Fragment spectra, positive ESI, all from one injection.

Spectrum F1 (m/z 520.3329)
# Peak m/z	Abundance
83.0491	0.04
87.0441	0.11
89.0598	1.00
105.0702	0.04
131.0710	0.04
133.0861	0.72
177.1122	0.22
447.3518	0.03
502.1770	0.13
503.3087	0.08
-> Level 3: C22H46O12 | [M+NH4]+ | undecaethylene glycol or isomer | OCCOCCOCCOCCOCCOCCOCCOCCOCCOCCOCCO. Observed at 4.2 min.
Peak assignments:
- m/z 87.0441 C4H7O2+
- m/z 89.0598 C4H9O2+
- m/z 131.0710 C6H11O3+
- m/z 177.1122 C8H17O4+
- m/z 503.3087 C22H47O12+

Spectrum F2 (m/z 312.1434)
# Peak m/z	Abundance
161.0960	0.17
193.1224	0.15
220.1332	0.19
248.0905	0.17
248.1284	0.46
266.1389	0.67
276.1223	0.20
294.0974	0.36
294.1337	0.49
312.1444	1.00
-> Formula C15H21NO6, ion [M+H]+. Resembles 3-Pyrrolidineacetic acid, 2-carboxy-4-[(1Z,3E,5R)-5-carboxy-1-methyl-1,3-hexadien-1-yl]-, (2S,3S,4S)- (CC(=CC=CC(C)C(=O)O)C1CNC(C(=O)O)C1CC(=O)O) but not peak for peak; possibly an isomer. Observed at 3.4 min.
Peak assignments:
- m/z 161.0960 C11H13O+
- m/z 193.1224 C12H17O2+
- m/z 220.1332 C13H18NO2+
- m/z 248.1284 C14H18NO3+
- m/z 266.1389 C14H20NO4+
- m/z 276.1223 C15H18NO4+
- m/z 294.1337 C15H20NO5+
- m/z 312.1444 precursor

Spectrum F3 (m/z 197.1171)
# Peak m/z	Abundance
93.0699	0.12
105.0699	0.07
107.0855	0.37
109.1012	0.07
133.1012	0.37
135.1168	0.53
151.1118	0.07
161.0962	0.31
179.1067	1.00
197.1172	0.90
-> Level 2: Loliolide | C11H16O3 | [M+H]+ | CC1(C)CC(O)CC2(C)OC(=O)C=C12. Observed at 4.9 min.
Peak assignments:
- m/z 93.0699 C7H9+
- m/z 105.0699 C8H9+
- m/z 107.0855 C8H11+
- m/z 109.1012 C8H13+
- m/z 135.1168 C10H15+
- m/z 151.1118 C10H15O+
- m/z 161.0962 C11H13O+
- m/z 179.1067 C11H15O2+
- m/z 197.1172 precursor

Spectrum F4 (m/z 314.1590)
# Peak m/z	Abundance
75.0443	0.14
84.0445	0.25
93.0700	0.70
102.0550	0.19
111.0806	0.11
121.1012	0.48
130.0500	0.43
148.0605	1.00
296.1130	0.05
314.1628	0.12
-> C15H23NO6, [M+H]+, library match (level 2). SMILES C(C=C(C)C(=O)O)CC(C)=CCNC(CCC(=O)O)C(=O)O. Observed at 3.6 min.
Peak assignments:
- m/z 75.0443 C3H7O2+
- m/z 84.0445 C4H6NO+
- m/z 93.0700 C7H9+
- m/z 102.0550 C4H8NO2+
- m/z 111.0806 C7H11O+
- m/z 121.1012 C9H13+
- m/z 130.0500 C5H8NO3+
- m/z 148.0605 C5H10NO4+
- m/z 314.1628 precursor

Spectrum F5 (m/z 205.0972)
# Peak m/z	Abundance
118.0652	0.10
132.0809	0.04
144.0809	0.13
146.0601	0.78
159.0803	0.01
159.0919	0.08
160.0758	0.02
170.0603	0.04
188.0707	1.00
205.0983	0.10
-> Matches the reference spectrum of Tryptophan. Formula C11H12N2O2, ion [M+H]+, structure NC(Cc1c[nH]c2ccccc12)C(=O)O. Could also be O=C(O)CNCc1c[nH]c2ccccc12. Observed at 2.5 min.
Peak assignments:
- m/z 118.0652 C8H8N+
- m/z 132.0809 C9H10N+
- m/z 144.0809 C10H10N+
- m/z 146.0601 C9H8NO+
- m/z 159.0919 C10H11N2+
- m/z 160.0758 C10H10NO+
- m/z 170.0603 C11H8NO+
- m/z 188.0707 C11H10NO2+
- m/z 205.0983 precursor

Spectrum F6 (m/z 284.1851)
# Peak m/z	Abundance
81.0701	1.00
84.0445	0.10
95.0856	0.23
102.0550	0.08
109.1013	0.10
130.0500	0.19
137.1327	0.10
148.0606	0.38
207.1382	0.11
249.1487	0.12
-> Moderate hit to N-geranyl-L-glutamic acid, C(CC=C(C)C)C(C)=CC[NH2+]C(CCC(=O)O)C(=O)O; C15H26NO4 as [M]+. The formula is firmer than the structure. Observed at 5.7 min.
Peak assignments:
- m/z 81.0701 C6H9+
- m/z 84.0445 C4H6NO+
- m/z 95.0856 C7H11+
- m/z 102.0550 C4H8NO2+
- m/z 109.1013 C8H13+
- m/z 130.0500 C5H8NO3+
- m/z 137.1327 C10H17+
- m/z 148.0606 C5H10NO4+

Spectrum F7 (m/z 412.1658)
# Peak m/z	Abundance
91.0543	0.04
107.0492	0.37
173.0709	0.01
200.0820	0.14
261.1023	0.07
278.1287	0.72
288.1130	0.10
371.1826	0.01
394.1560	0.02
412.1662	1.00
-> [M+H]+ of Coelenteramide (C25H21N3O3); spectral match. c1ccccc1Cc1nc(-c2ccc(O)cc2)cnc1N=C(O)Cc1ccc(O)cc1. Observed at 7.9 min.
Peak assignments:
- m/z 91.0543 C7H7+ benzyl/tropylium
- m/z 107.0492 C7H7O+ hydroxybenzyl
- m/z 200.0820 C11H10N3O+
- m/z 261.1023 C17H13N2O+
- m/z 278.1287 C17H16N3O+
- m/z 288.1130 C18H14N3O+
- m/z 394.1560 C25H20N3O2+
- m/z 412.1662 precursor

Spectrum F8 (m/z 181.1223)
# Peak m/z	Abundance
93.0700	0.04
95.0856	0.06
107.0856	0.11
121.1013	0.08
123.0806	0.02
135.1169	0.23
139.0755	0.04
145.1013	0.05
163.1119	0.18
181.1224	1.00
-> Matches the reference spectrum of Dihydroactinidiolide. Formula C11H16O2, ion [M+H]+, structure CC1(C)CCCC2(C)OC(=O)C=C12. Observed at 7.8 min.
Peak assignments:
- m/z 93.0700 C7H9+
- m/z 95.0856 C7H11+
- m/z 107.0856 C8H11+
- m/z 121.1013 C9H13+
- m/z 123.0806 C8H11O+
- m/z 135.1169 C10H15+
- m/z 139.0755 C8H11O2+
- m/z 163.1119 C11H15O+
- m/z 181.1224 precursor

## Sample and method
Source given for the study: environmental samples
Acquired on: Q Exactive
Study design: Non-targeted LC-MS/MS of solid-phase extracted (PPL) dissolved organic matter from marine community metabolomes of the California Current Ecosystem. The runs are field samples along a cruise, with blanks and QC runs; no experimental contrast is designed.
Sample: material: seawater dissolved organic matter; latitude and longitude as deposited: 34.85 N, 121.50 W; extract: PPL solid-phase extraction, methanol elution; method: C18 reverse phase, positive ESI, Q Exactive
Title: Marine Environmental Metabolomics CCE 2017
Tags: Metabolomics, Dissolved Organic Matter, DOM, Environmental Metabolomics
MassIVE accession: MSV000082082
